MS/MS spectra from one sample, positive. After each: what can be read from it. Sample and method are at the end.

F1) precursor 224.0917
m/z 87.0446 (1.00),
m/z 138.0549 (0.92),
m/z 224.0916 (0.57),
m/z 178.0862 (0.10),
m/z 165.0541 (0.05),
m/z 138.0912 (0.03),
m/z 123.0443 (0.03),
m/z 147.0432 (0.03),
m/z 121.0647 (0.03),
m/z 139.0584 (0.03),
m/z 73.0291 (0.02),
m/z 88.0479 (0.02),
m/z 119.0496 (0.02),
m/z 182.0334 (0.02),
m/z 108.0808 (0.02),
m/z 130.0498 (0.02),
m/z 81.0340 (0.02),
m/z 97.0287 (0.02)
Likely formula C11H13NO4 ([M+H]+, ion C11H14NO4+). Estimated probability 0.85. Retention time: 23 s.

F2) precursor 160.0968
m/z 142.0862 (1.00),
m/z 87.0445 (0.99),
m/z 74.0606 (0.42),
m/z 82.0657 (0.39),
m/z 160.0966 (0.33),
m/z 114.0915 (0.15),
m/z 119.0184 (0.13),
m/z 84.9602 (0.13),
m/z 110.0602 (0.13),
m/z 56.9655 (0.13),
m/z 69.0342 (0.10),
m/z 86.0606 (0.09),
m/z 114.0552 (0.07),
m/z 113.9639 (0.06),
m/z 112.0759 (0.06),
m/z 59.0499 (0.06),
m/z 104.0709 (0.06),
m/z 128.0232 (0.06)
Likely formula C7H13NO3 ([M+H]+, ion C7H14NO3+). Estimated probability 0.83. Retention time: 21 s.

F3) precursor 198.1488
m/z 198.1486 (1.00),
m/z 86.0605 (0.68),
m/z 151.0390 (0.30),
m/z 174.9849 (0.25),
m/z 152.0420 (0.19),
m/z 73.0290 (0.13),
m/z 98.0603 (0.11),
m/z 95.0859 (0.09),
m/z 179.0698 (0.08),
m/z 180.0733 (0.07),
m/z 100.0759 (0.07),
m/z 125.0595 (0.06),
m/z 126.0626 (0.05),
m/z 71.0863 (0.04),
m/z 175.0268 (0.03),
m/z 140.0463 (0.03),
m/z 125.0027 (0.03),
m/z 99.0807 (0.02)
The ion is C11H20NO2+. Estimated probability 0.95. Retention time: 126 s.
Chance of each structure for C11H21NO3 [M+H-H2O]+: GABA-C7:0, CCCCCCC(=O)NCCCC(=O)O (in silico), p=12%; something else, p=88%

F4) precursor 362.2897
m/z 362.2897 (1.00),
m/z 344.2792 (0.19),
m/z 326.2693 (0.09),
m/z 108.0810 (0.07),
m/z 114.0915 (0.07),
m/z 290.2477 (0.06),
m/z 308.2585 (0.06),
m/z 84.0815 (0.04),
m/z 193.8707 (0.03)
Likely formula C19H39NO5 ([M+H]+, ion C19H40NO5+). Estimated probability 0.96. Retention time: 132 s.

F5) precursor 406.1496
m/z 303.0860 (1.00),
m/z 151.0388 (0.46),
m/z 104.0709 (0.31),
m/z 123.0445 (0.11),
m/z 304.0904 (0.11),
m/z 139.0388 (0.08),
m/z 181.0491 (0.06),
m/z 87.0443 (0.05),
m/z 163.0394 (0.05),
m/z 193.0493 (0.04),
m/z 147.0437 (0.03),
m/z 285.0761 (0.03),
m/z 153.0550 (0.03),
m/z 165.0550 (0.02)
Likely formula C20H23NO8 ([M+H]+, ion C20H24NO8+). Class: Flavonoids. Estimated probability 0.95. Retention time: 141 s.
Chance of each structure for C20H23NO8 [M+H]+: O=C(O)CCCNCc1c(O)cc(O)c2c1OC(c1ccc(O)c(O)c1)C(O)C2 (in silico), p=20%; something else, p=80%

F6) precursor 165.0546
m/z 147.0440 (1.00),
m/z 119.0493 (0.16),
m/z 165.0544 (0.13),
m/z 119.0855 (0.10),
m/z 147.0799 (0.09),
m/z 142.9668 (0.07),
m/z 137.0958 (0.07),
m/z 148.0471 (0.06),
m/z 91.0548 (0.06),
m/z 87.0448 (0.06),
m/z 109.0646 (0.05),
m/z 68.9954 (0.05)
The ion is C9H9O3+. Class: Cinnamic acids and derivatives. Estimated probability 1.00. Retention time: 118 s.

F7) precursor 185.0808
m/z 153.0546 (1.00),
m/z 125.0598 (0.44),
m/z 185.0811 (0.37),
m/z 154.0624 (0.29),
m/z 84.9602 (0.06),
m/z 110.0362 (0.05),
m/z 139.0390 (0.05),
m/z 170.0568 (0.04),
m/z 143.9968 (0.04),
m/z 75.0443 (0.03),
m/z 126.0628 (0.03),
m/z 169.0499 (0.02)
[M+H]+, C9H12O4, O(C)c1cc(O)cc(OC)c1OC, 3,4,5-Trimethoxyphenol [level 2]. Retention time: 113 s.

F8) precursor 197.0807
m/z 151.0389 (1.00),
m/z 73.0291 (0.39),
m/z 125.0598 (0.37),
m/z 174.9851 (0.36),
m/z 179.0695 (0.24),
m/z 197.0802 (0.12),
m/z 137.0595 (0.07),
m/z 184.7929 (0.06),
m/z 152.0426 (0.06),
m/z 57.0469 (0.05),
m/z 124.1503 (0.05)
Likely formula C10H12O4 ([M+H]+, ion C10H13O4+). Class: Organooxygen compounds. Estimated probability 0.93. Retention time: 115 s.
Chance of each structure for C10H12O4 [M+H]+: beta-Hydroxypropiovanillone, COc1cc(C(=O)CCO)ccc1O, p=19%; something else, p=81%

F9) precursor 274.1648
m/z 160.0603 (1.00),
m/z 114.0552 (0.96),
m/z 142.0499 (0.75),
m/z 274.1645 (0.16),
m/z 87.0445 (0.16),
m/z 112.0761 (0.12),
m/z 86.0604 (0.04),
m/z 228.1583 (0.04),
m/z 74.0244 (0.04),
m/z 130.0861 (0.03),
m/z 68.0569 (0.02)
Likely formula C13H23NO5 ([M+H]+, ion C13H24NO5+). Class: Carboxylic acids and derivatives. Estimated probability 0.99. Retention time: 146 s.
Chance of each structure for C13H23NO5 [M+H]+: CCCCCC(=O)CC(NCCCC(=O)O)C(=O)O (in silico), p=21%; something else, p=79%

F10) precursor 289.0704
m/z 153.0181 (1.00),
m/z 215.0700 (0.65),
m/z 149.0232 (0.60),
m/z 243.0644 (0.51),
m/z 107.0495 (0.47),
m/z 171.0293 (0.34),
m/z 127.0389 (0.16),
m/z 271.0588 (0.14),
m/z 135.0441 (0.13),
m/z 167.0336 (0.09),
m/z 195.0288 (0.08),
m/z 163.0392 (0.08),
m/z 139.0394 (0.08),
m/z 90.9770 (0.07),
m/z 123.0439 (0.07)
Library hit: Dihydrokaempferol; C15H12O6; [M+H]+; O=C1c2c(O)cc(O)cc2OC(c2ccc(O)cc2)C1O. A positional isomer or stereoisomer could give the same spectrum. (Flavonoids). Retention time: 137 s.

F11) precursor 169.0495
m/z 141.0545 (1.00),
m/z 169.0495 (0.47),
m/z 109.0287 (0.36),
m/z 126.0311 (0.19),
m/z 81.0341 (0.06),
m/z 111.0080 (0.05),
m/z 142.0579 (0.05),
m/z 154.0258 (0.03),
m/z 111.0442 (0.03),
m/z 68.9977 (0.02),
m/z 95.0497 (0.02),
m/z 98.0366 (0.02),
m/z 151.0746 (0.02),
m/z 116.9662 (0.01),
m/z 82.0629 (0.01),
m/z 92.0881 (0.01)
Likely formula C8H8O4 ([M+H]+, ion C8H9O4+). Estimated probability 0.84. Retention time: 92 s.
Chance of each structure for C8H8O4 [M+H]+: 2,6-Dimethoxyquinone, COC1=CC(=O)C=C(OC)C1=O, p=30%; 2,5-Dimethoxy-1,4-benzoquinone, COC1=CC(=O)C(OC)=CC1=O, p=17%; 4,5-dimethoxycyclohexa-3,5-diene-1,2-dione, COC1=CC(=O)C(=O)C=C1OC, p=9%; 3,5-dimethoxycyclohexa-3,5-diene-1,2-dione, COC1=CC(=O)C(=O)C(OC)=C1, p=5%; something else, p=39%

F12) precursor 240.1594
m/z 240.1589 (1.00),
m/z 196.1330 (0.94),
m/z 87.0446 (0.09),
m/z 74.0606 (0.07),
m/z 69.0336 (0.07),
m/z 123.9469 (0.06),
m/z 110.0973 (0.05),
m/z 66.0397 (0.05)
The ion is C13H22NO3+. Estimated probability 0.93. Retention time: 31 s.
Chance of each structure for C13H21NO3 [M+H]+: CC1OC2(CN3CCC2CC3)CC12OCCO2, p=11%; CC1OCCC1C(=O)N1C2CCC1CC(O)C2, p=5%; CC1OCCC1C(=O)N1CC2CCC(O)C2C1, p=4%; CCC12CCC(CC=O)N1C(C)(C)COC2=O, p=3%; something else, p=77%

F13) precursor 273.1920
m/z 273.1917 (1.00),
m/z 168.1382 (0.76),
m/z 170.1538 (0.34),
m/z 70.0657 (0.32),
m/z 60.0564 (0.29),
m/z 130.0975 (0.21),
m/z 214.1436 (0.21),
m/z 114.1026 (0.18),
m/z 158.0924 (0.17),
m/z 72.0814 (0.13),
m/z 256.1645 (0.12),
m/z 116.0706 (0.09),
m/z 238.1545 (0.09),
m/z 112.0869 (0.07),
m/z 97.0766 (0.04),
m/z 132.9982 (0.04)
Likely formula C12H24N4O3 ([M+H]+, ion C12H25N4O3+). Class: Carboxylic acids and derivatives. Estimated probability 0.97. Retention time: 28 s.

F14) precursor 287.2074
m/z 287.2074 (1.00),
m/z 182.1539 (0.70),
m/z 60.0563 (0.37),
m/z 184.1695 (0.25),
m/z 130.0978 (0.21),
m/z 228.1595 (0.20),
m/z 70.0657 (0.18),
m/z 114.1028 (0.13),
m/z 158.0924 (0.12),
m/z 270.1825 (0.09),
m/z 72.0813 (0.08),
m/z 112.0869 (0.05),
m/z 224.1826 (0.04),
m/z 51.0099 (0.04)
Likely formula C13H26N4O3 ([M+H]+, ion C13H27N4O3+). Class: Carboxylic acids and derivatives. Estimated probability 0.97. Retention time: 59 s.

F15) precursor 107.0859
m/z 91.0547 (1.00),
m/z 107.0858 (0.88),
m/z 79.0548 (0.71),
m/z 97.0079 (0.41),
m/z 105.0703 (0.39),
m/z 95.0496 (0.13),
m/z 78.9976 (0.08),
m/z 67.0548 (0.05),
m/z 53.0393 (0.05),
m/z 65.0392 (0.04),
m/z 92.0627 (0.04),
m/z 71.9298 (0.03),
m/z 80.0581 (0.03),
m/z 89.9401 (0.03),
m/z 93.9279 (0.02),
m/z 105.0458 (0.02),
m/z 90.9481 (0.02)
The ion is C8H11+. Estimated probability 1.00. Retention time: 141 s.
Chance of each structure for C8H12O [M+H-H2O]+: 2,5-dimethylcyclohexa-2,4-dien-1-ol, CC1=CC=C(C)C(O)C1, p=7%; 1,5-dimethylcyclohexa-2,4-dien-1-ol, CC1=CC=CC(C)(O)C1, p=6%; 1,4-dimethylcyclohexa-2,4-dien-1-ol, CC1=CCC(C)(O)C=C1, p=5%; something else, p=82%

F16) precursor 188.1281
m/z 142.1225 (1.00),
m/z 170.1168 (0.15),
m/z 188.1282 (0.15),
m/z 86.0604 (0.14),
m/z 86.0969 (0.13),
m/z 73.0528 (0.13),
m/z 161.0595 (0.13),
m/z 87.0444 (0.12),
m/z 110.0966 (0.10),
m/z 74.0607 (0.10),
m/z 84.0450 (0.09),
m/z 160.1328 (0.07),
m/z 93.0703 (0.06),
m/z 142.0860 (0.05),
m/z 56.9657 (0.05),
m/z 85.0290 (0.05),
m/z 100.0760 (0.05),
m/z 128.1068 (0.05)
The ion is C9H18NO3+. Class: Carboxylic acids and derivatives. Estimated probability 0.99. Retention time: 26 s.
Chance of each structure for C9H19NO4 [M+H-H2O]+: CC(C)CC(NC(C)C(O)O)C(=O)O, p=15%; CCC(C)C(NC(C)C(O)O)C(=O)O, p=3%; something else, p=82%

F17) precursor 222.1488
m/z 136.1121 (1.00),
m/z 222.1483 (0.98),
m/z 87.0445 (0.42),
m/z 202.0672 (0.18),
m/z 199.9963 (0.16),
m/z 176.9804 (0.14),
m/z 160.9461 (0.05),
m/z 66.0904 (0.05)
The ion is C13H20NO2+. Estimated probability 0.99. Retention time: 117 s.

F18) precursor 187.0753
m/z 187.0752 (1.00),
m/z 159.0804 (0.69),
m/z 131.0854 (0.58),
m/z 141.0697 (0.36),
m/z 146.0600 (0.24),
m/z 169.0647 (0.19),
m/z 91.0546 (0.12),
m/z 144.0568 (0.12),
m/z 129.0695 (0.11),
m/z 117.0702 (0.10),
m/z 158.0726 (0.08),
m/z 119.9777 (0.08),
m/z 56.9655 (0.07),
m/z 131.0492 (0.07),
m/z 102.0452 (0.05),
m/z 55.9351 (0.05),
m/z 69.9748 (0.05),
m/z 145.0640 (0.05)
The ion is C12H11O2+. Estimated probability 1.00. Retention time: 58 s.

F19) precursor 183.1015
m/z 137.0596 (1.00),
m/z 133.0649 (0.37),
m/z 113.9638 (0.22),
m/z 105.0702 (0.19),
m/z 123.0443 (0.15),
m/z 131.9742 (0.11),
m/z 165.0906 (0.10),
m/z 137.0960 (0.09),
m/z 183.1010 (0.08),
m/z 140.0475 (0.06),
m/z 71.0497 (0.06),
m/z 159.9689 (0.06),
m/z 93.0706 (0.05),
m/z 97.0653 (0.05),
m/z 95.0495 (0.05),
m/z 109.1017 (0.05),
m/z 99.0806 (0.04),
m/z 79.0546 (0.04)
The ion is C10H15O3+. Estimated probability 1.00. Retention time: 137 s.

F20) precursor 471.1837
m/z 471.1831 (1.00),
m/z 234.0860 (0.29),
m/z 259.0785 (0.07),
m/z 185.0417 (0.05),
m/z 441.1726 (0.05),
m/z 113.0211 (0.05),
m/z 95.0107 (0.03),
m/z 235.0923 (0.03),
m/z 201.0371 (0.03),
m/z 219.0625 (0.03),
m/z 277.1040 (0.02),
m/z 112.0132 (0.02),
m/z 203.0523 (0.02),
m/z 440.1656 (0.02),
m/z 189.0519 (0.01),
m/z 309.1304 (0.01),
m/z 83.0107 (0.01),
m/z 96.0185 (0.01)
Likely formula C20H32O11 ([M+Na]+, ion C20H32NaO11+). Class: Benzene and substituted derivatives. Estimated probability 1.00. Retention time: 148 s.
Chance of each structure for C20H32O11 [M+Na]+: COc1cc(CCCO)cc(OC)c1OC(CO)COC1OC(CO)C(O)C(O)C1O (in silico), p=19%; COc1cc(OC(CO)COC2OC(CO)C(O)C(O)C2O)c(OC)cc1CCCO, p=13%; something else, p=68%

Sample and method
MS platform: Q Exactive
Run type: blank
Method: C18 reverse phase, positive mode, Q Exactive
Project: ONR Primary - Stool and Plasma
MassIVE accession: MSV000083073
